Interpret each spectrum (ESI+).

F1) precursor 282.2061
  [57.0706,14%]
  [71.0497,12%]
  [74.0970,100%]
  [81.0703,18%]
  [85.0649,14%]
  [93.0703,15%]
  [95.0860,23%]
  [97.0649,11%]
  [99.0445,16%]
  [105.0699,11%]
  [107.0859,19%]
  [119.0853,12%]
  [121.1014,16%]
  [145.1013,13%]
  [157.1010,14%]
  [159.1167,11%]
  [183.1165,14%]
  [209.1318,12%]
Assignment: Composition C16H28NO3+; not identified further. Confidence 0.99. Retention time: 190 s.
Annotated peaks: 57.0706: C4H9+; 71.0497: C4H7O+; 81.0703: C6H9+; 85.0649: C5H9O+; 93.0703: C7H9+; 95.0860: C7H11+; 97.0649: C6H9O+; 99.0445: C5H7O2+; 105.0699: C8H9+; 107.0859: C8H11+; 119.0853: C9H11+; 183.1165: C14H15+ (loss of C2H13NO3)

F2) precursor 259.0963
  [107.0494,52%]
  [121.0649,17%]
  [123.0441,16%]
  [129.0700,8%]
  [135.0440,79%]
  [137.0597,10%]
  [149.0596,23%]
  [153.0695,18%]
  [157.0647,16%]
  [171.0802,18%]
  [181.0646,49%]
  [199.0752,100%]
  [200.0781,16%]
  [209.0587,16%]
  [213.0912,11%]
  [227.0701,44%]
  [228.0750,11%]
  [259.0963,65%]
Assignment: Composition C15H15O4+; not identified further. Likely class: Stilbenes. Confidence 1.00. Retention time: 190 s.
Annotated peaks: 107.0494: C7H7O+; 121.0649: C8H9O+; 123.0441: C7H7O2+; 129.0700: C10H9+; 135.0440: C8H7O2+; 137.0597: C8H9O2+; 149.0596: C9H9O2+; 153.0695: C12H9+; 157.0647: C11H9O+; 171.0802: C12H11O+ (loss of C3H4O3); 181.0646: C13H9O+ (loss of C2H6O3); 199.0752: C13H11O2+ (loss of C2H4O2); 213.0912: C14H13O2+ (loss of CH2O2); 227.0701: C14H11O3+ (loss of CH4O); 259.0963: precursor

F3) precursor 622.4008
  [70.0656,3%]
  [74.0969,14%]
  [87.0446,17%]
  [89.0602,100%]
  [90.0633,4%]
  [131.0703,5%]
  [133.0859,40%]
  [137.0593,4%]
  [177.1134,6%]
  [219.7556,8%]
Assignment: C27H60NO14+; most likely C27H56O14 as [M+NH4]+. No structure assigned. Likely class: Organooxygen compounds. Confidence 0.92. Retention time: 191 s.
Annotated peaks: 87.0446: C4H7O2+; 89.0602: C4H9O2+; 131.0703: C6H11O3+; 137.0593: C8H9O2+
Candidates for C27H56O14 [M+NH4]+, with the chance of each: COCCOCCOCCOCCOCCOCCOCCOCCOCCOCCOCCOCCOCCO, p=0.30; CC(O)COCCOCCOCCOCCOCCOCCOCCOCCOCCOCCOCCOCCO (in silico), p=0.04; none of these, p=0.66

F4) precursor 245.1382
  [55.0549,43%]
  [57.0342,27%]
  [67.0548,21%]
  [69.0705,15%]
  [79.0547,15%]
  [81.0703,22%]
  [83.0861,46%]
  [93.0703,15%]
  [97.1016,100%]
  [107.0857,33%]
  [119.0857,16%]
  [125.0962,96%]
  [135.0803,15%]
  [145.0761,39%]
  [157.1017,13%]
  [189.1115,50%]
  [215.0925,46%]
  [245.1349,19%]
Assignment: Composition C12H21O5+; not identified further. Confidence 1.00. Retention time: 193 s.
Annotated peaks: 55.0549: C4H7+; 57.0342: C3H5O+; 67.0548: C5H7+; 69.0705: C5H9+; 79.0547: C6H7+; 81.0703: C6H9+; 83.0861: C6H11+; 93.0703: C7H9+; 97.1016: C7H13+; 107.0857: C8H11+; 119.0857: C9H11+; 125.0962: C8H13O+; 135.0803: C9H11O+; 189.1115: C9H17O4+ (loss of C3H4O); 215.0925: C10H15O5+ (loss of C2H6)

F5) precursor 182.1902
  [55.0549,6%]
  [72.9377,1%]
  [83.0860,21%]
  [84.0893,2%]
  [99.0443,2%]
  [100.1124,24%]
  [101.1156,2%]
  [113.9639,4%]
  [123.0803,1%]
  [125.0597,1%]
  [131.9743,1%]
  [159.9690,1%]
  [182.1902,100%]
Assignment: Composition C12H24N+; not identified further. Likely class: Organonitrogen compounds. Confidence 1.00. Retention time: 196 s.
Annotated peaks: 55.0549: C4H7+; 83.0860: C6H11+ (loss of C6H13N); 100.1124: C6H14N+ (loss of C6H10); 182.1902: precursor

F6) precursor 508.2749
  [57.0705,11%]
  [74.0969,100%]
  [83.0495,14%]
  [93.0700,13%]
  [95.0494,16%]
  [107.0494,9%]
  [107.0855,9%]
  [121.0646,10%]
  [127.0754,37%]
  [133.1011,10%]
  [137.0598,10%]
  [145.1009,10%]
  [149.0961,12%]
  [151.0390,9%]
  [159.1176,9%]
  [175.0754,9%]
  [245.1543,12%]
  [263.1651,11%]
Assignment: Formula only (level 4): ion C23H42NO11+; adduct uncertain. Retention time: 196 s.
Annotated peaks: 57.0705: C4H9+; 83.0495: C5H7O+; 93.0700: C7H9+; 95.0494: C6H7O+; 107.0494: C7H7O+; 107.0855: C8H11+; 121.0646: C8H9O+; 127.0754: C7H11O2+; 137.0598: C8H9O2+; 149.0961: C10H13O+; 151.0390: C8H7O3+; 175.0754: C11H11O2+; 245.1543: C16H21O2+; 263.1651: C16H23O3+

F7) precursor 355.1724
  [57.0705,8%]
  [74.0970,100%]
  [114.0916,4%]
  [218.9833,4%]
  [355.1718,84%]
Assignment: No annotation. Retention time: 198 s.

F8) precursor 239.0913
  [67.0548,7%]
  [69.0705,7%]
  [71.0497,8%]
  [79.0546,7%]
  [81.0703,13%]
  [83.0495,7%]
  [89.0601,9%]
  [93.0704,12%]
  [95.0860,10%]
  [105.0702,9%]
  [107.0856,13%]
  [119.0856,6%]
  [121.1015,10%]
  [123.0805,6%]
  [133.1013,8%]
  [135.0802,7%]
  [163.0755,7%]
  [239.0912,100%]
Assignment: Composition C12H15O5+; not identified further. Confidence 0.95. Retention time: 198 s.
Annotated peaks: 67.0548: C5H7+; 69.0705: C5H9+; 71.0497: C4H7O+; 79.0546: C6H7+; 81.0703: C6H9+; 83.0495: C5H7O+; 89.0601: C4H9O2+; 93.0704: C7H9+; 95.0860: C7H11+; 105.0702: C8H9+; 107.0856: C8H11+; 119.0856: C9H11+; 123.0805: C8H11O+; 135.0802: C9H11O+; 163.0755: C10H11O2+ (loss of C2H4O3); 239.0912: precursor

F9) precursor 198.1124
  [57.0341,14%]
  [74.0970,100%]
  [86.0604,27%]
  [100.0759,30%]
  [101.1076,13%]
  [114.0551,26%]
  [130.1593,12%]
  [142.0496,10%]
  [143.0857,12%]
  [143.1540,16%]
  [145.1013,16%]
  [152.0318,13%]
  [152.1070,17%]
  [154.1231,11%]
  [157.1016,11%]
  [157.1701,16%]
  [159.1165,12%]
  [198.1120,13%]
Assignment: Composition C10H16NO3+; not identified further. Confidence 0.99. Retention time: 200 s.
Annotated peaks: 57.0341: C3H5O+; 74.0970: C4H12N+; 86.0604: C4H8NO+; 100.0759: C5H10NO+ (loss of C5H6O2); 114.0551: C5H8NO2+ (loss of C5H8O); 142.0496: C6H8NO3+ (loss of C4H8); 152.1070: C9H14NO+ (loss of CH2O2); 154.1231: C9H16NO+ (loss of CO2); 198.1120: precursor

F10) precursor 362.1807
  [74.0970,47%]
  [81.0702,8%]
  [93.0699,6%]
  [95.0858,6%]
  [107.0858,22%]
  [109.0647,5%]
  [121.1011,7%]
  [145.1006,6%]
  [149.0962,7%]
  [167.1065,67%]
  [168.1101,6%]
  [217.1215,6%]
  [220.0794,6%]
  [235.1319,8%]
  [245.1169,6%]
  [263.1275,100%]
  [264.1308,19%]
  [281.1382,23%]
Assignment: Composition C16H28NO8+; not identified further. Confidence 0.95. Retention time: 201 s.
Annotated peaks: 81.0702: C6H9+; 93.0699: C7H9+; 95.0858: C7H11+; 107.0858: C8H11+; 109.0647: C7H9O+; 149.0962: C10H13O+; 167.1065: C10H15O2+; 245.1169: C15H17O3+; 263.1275: C15H19O4+ (loss of CH9NO4); 281.1382: C15H21O5+ (loss of CH7NO3)

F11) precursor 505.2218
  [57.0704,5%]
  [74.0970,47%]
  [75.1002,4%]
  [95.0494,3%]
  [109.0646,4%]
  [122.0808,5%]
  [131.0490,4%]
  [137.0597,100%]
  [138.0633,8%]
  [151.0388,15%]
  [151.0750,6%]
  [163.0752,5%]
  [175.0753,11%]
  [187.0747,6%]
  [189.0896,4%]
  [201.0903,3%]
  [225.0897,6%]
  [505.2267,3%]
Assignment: Not annotated. Retention time: 201 s.

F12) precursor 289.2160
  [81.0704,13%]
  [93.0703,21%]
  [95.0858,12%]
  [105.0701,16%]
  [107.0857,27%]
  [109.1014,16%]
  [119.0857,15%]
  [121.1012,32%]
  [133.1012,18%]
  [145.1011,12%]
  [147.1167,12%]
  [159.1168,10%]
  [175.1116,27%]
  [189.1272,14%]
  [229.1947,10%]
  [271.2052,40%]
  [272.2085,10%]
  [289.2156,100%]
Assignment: Composition C19H29O2+; not identified further. Confidence 1.00. Retention time: 203 s.
Annotated peaks: 81.0704: C6H9+; 93.0703: C7H9+; 95.0858: C7H11+; 105.0701: C8H9+; 107.0857: C8H11+; 109.1014: C8H13+; 119.0857: C9H11+; 175.1116: C12H15O+; 189.1272: C13H17O+; 229.1947: C17H25+ (loss of C2H4O2); 271.2052: C19H27O+ (loss of H2O); 289.2156: precursor

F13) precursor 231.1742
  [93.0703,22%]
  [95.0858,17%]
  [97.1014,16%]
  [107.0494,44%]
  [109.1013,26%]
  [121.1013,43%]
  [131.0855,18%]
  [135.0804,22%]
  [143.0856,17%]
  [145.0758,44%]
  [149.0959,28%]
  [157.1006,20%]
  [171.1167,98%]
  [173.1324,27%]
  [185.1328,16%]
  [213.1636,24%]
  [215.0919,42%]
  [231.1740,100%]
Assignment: Composition C16H23O+; not identified further. Confidence 1.00. Retention time: 204 s.
Annotated peaks: 93.0703: C7H9+; 95.0858: C7H11+; 97.1014: C7H13+; 107.0494: C7H7O+; 109.1013: C8H13+; 135.0804: C9H11O+ (loss of C7H12); 143.0856: C11H11+ (loss of C5H12O); 149.0959: C10H13O+ (loss of C6H10); 157.1006: C12H13+ (loss of C4H10O); 171.1167: C13H15+ (loss of C3H8O); 173.1324: C13H17+ (loss of C3H6O); 185.1328: C14H17+ (loss of C2H6O); 213.1636: C16H21+ (loss of H2O); 231.1740: precursor

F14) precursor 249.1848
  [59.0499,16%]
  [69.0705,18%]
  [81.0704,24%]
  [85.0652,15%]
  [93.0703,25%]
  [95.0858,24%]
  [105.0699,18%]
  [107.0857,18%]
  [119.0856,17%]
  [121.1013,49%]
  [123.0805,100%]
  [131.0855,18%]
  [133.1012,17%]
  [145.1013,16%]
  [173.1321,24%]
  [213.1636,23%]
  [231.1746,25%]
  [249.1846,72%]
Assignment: Composition C16H25O2+; not identified further. Confidence 1.00. Retention time: 204 s.
Annotated peaks: 59.0499: C3H7O+; 69.0705: C5H9+; 81.0704: C6H9+; 85.0652: C5H9O+; 93.0703: C7H9+; 95.0858: C7H11+; 105.0699: C8H9+; 107.0857: C8H11+; 119.0856: C9H11+; 123.0805: C8H11O+; 173.1321: C13H17+ (loss of C3H8O2); 213.1636: C16H21+ (loss of 2 H2O); 231.1746: C16H23O+ (loss of H2O); 249.1846: precursor

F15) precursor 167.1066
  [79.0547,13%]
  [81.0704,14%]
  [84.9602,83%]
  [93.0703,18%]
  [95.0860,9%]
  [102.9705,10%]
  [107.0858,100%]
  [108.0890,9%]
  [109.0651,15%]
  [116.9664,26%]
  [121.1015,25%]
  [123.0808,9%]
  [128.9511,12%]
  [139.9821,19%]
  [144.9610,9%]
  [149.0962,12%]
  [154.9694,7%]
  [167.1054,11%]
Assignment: C10H15O2+; most likely C10H14O2 as [M+H]+. No structure assigned. Confidence 0.96. Retention time: 205 s.
Annotated peaks: 79.0547: C6H7+ (loss of C4H8O2); 81.0704: C6H9+ (loss of C4H6O2); 93.0703: C7H9+ (loss of C3H6O2); 95.0860: C7H11+ (loss of C3H4O2); 107.0858: C8H11+ (loss of C2H4O2); 109.0651: C7H9O+ (loss of C3H6O); 123.0808: C8H11O+ (loss of C2H4O); 149.0962: C10H13O+ (loss of H2O); 167.1054: precursor

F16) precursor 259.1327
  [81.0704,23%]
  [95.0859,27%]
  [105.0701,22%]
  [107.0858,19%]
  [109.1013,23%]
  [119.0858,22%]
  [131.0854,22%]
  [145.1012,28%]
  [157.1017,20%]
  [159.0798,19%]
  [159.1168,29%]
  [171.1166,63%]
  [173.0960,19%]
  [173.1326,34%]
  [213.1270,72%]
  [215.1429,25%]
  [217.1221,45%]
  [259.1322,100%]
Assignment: Composition C16H19O3+; not identified further. Confidence 0.99. Retention time: 205 s.
Annotated peaks: 81.0704: C6H9+; 95.0859: C7H11+; 105.0701: C8H9+; 107.0858: C8H11+; 109.1013: C8H13+; 119.0858: C9H11+; 157.1017: C12H13+; 159.0798: C11H11O+; 171.1166: C13H15+ (loss of C3H4O3); 173.0960: C12H13O+ (loss of C4H6O2); 173.1326: C13H17+ (loss of C3H2O3); 213.1270: C15H17O+ (loss of CH2O2); 215.1429: C15H19O+ (loss of CO2); 217.1221: C14H17O2+ (loss of C2H2O); 259.1322: precursor

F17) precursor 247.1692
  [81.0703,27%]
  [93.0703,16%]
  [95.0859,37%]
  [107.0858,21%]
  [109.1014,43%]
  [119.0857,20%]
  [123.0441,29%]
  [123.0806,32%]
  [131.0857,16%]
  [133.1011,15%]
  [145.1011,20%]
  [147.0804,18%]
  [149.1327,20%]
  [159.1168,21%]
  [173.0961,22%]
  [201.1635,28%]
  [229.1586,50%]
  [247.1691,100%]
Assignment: Composition C16H23O2+; not identified further. Confidence 1.00. Retention time: 206 s.
Annotated peaks: 81.0703: C6H9+; 93.0703: C7H9+; 95.0859: C7H11+; 107.0858: C8H11+; 109.1014: C8H13+; 119.0857: C9H11+; 123.0441: C7H7O2+; 123.0806: C8H11O+; 147.0804: C10H11O+; 149.1327: C11H17+ (loss of C5H6O2); 173.0961: C12H13O+ (loss of C4H10O); 201.1635: C15H21+ (loss of CH2O2); 229.1586: C16H21O+ (loss of H2O); 247.1691: precursor

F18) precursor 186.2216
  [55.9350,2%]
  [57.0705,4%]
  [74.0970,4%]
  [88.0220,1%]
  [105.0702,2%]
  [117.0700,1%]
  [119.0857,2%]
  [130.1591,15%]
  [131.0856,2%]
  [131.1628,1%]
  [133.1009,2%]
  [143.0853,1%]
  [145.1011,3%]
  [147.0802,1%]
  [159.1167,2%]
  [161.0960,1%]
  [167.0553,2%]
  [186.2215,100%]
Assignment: Composition C12H28N+; not identified further. Likely class: Organonitrogen compounds. Confidence 0.99. Retention time: 209 s.
Annotated peaks: 57.0705: C4H9+; 74.0970: C4H12N+; 130.1591: C8H20N+ (loss of C4H8); 186.2215: precursor

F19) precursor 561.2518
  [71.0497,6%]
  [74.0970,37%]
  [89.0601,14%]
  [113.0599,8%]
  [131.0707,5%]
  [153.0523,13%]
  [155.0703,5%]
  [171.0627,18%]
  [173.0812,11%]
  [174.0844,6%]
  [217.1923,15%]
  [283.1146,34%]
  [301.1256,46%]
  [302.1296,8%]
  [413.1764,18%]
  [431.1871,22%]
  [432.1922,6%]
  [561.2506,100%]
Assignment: C24H42NaO13+; most likely C24H42O13 as [M+Na]+. No structure assigned. Confidence 0.93. Retention time: 210 s.
Annotated peaks: 71.0497: C4H7O+; 89.0601: C4H9O2+; 113.0599: C6H9O2+; 131.0707: C6H11O3+; 153.0523: C6H10NaO3+; 155.0703: C8H11O3+; 171.0627: C6H12NaO4+; 173.0812: C8H13O4+; 283.1146: C12H20NaO6+; 301.1256: C12H22NaO7+; 561.2506: precursor

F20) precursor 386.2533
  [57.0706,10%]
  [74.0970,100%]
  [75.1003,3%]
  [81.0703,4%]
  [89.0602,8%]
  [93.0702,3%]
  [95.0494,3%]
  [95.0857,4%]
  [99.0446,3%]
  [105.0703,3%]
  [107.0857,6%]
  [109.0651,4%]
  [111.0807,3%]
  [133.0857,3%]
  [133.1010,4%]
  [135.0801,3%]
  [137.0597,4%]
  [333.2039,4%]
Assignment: Composition C20H36NO6+; not identified further. Confidence 0.92. Retention time: 210 s.
Annotated peaks: 57.0706: C4H9+; 81.0703: C6H9+; 89.0602: C4H9O2+; 95.0857: C7H11+; 107.0857: C8H11+

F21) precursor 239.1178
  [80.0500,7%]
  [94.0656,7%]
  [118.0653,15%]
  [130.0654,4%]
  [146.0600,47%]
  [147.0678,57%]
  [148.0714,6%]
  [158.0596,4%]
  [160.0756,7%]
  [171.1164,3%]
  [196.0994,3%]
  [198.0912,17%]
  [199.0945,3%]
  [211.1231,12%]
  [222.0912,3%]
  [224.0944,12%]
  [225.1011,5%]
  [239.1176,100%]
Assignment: Composition C15H15N2O+; not identified further. Confidence 1.00. Retention time: 218 s.
Annotated peaks: 80.0500: C5H6N+; 94.0656: C6H8N+; 118.0653: C8H8N+; 130.0654: C9H8N+; 146.0600: C9H8NO+ (loss of C6H7N); 147.0678: C9H9NO+•; 158.0596: C10H8NO+ (loss of C5H7N); 160.0756: C10H10NO+ (loss of C5H5N); 171.1164: C13H15+ (loss of C2N2O); 198.0912: C13H12NO+ (loss of C2H3N); 211.1231: C14H15N2+ (loss of CO); 222.0912: C15H12NO+ (loss of NH3); 224.0944: C14H12N2O+•; 239.1176: precursor

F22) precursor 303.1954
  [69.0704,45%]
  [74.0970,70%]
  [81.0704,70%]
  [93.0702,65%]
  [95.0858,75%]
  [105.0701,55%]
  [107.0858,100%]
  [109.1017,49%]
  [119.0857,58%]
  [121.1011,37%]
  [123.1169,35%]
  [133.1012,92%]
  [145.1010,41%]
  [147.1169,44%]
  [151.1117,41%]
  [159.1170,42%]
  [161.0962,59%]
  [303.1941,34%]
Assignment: Composition C19H27O3+; not identified further. Confidence 1.00. Retention time: 218 s.
Annotated peaks: 69.0704: C5H9+; 81.0704: C6H9+; 93.0702: C7H9+; 95.0858: C7H11+; 105.0701: C8H9+; 107.0858: C8H11+; 109.1017: C8H13+; 119.0857: C9H11+; 151.1117: C10H15O+; 161.0962: C11H13O+; 303.1941: precursor

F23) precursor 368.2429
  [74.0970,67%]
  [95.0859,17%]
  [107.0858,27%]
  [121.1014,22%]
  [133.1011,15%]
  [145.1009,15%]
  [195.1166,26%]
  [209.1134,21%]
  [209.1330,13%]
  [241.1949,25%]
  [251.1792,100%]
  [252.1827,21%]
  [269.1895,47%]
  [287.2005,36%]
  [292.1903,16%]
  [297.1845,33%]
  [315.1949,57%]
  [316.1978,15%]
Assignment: Composition C20H34NO5+; not identified further. Confidence 1.00. Retention time: 219 s.
Annotated peaks: 95.0859: C7H11+; 107.0858: C8H11+; 195.1166: C15H15+; 241.1949: C18H25+; 251.1792: C19H23+; 269.1895: C19H25O+ (loss of CH9NO4); 287.2005: C19H27O2+ (loss of CH7NO3); 292.1903: C17H26NO3+ (loss of C3H8O2); 297.1845: C20H25O2+ (loss of H9NO3); 315.1949: C20H27O3+ (loss of 2 H2O + NH3)

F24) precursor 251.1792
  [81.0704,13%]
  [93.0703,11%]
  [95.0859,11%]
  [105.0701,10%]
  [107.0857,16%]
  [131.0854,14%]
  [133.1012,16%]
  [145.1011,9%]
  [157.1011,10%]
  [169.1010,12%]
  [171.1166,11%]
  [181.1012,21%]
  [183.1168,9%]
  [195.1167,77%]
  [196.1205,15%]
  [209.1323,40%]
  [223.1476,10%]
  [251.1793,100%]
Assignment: Composition C19H23+; not identified further. Confidence 0.94. Possibly an in-source product of F23. Retention time: 219 s.
Annotated peaks: 81.0704: C6H9+; 93.0703: C7H9+; 95.0859: C7H11+; 105.0701: C8H9+; 107.0857: C8H11+; 157.1011: C12H13+ (loss of C7H10); 169.1010: C13H13+ (loss of C6H10); 171.1166: C13H15+ (loss of C6H8); 181.1012: C14H13+ (loss of C5H10); 183.1168: C14H15+ (loss of C5H8); 195.1167: C15H15+ (loss of C4H8); 209.1323: C16H17+ (loss of C3H6); 223.1476: C17H19+ (loss of C2H4); 251.1793: precursor

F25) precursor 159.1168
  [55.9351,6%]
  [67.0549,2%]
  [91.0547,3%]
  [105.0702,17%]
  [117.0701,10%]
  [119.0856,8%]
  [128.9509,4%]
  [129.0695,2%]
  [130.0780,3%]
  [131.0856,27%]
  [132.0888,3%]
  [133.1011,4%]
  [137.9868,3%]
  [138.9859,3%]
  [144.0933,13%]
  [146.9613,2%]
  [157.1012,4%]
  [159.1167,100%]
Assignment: Composition C12H15+; not identified further. Confidence 0.94. May be an in-source fragment of F22. Retention time: 220 s.
Annotated peaks: 67.0549: C5H7+ (loss of C7H8); 91.0547: C7H7+ (loss of C5H8); 105.0702: C8H9+ (loss of C4H6); 117.0701: C9H9+ (loss of C3H6); 119.0856: C9H11+ (loss of C3H4); 129.0695: C10H9+ (loss of C2H6); 144.0933: C11H12+•

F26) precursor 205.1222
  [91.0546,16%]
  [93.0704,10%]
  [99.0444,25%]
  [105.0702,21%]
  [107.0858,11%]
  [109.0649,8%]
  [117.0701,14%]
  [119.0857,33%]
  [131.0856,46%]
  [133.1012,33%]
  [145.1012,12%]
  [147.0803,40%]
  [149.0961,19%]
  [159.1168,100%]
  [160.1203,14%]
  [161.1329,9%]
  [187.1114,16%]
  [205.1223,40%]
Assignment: Composition C13H17O2+; not identified further. Confidence 1.00. Retention time: 221 s.
Annotated peaks: 91.0546: C7H7+; 93.0704: C7H9+; 99.0444: C5H7O2+; 105.0702: C8H9+; 107.0858: C8H11+ (loss of C5H6O2); 109.0649: C7H9O+ (loss of C6H8O); 117.0701: C9H9+ (loss of C4H8O2); 119.0857: C9H11+ (loss of C4H6O2); 147.0803: C10H11O+ (loss of C3H6O); 149.0961: C10H13O+ (loss of C3H4O); 161.1329: C12H17+ (loss of CO2); 187.1114: C13H15O+ (loss of H2O); 205.1223: precursor

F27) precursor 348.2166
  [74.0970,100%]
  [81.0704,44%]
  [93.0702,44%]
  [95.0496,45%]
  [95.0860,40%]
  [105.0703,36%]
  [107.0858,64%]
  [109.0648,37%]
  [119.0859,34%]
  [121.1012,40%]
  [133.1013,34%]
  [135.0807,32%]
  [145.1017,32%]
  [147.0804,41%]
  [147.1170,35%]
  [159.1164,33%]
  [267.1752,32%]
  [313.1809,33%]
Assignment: Composition C20H30NO4+; not identified further. Confidence 1.00. Retention time: 221 s.
Annotated peaks: 81.0704: C6H9+; 93.0702: C7H9+; 95.0496: C6H7O+; 95.0860: C7H11+; 105.0703: C8H9+; 107.0858: C8H11+; 109.0648: C7H9O+; 119.0859: C9H11+; 135.0807: C9H11O+; 147.0804: C10H11O+; 267.1752: C19H23O+ (loss of CH7NO3); 313.1809: C20H25O3+ (loss of H2O + NH3)

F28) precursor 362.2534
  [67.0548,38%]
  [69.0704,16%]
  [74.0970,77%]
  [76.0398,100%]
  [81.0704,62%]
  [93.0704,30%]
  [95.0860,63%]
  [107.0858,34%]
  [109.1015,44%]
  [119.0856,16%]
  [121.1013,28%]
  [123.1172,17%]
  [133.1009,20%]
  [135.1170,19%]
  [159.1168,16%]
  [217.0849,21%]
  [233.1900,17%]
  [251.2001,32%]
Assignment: C18H36NO6+; most likely C18H35NO6 as [M+H]+. No structure assigned. Likely class: Carboxylic acids and derivatives. Confidence 0.93. Retention time: 221 s.
Annotated peaks: 67.0548: C5H7+; 69.0704: C5H9+; 74.0970: C4H12N+; 76.0398: C2H6NO2+; 81.0704: C6H9+; 93.0704: C7H9+; 95.0860: C7H11+; 107.0858: C8H11+; 109.1015: C8H13+; 119.0856: C9H11+; 233.1900: C16H25O+; 251.2001: C16H27O2+
Candidates for C18H35NO6 [M+H]+, with the chance of each: O=C(O)CNC(=O)CCCCCCCC(O)C(O)CCCCCCO (in silico), p=0.16; none of these, p=0.84

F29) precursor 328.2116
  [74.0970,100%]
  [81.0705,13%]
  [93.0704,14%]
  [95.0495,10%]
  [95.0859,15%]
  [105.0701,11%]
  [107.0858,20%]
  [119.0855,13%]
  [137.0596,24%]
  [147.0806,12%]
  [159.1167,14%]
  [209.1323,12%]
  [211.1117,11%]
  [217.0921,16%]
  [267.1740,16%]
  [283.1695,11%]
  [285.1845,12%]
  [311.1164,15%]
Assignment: Composition C17H30NO5+; not identified further. Confidence 1.00. Retention time: 222 s.
Annotated peaks: 81.0705: C6H9+; 93.0704: C7H9+; 95.0495: C6H7O+; 95.0859: C7H11+; 105.0701: C8H9+; 107.0858: C8H11+; 119.0855: C9H11+; 137.0596: C8H9O2+; 147.0806: C10H11O+; 209.1323: C16H17+; 211.1117: C15H15O+

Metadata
Source given for the study: environmental samples
Instrument: Q Exactive HF
Study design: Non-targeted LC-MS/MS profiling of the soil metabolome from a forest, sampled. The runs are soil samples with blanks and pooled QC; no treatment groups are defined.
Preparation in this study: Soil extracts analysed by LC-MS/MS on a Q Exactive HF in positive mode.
Setting: forest
Material: forest soil
Method: positive mode LC-MS/MS, Q Exactive HF
Dataset: Tuebingen Forest Soil Meta-Metabolome
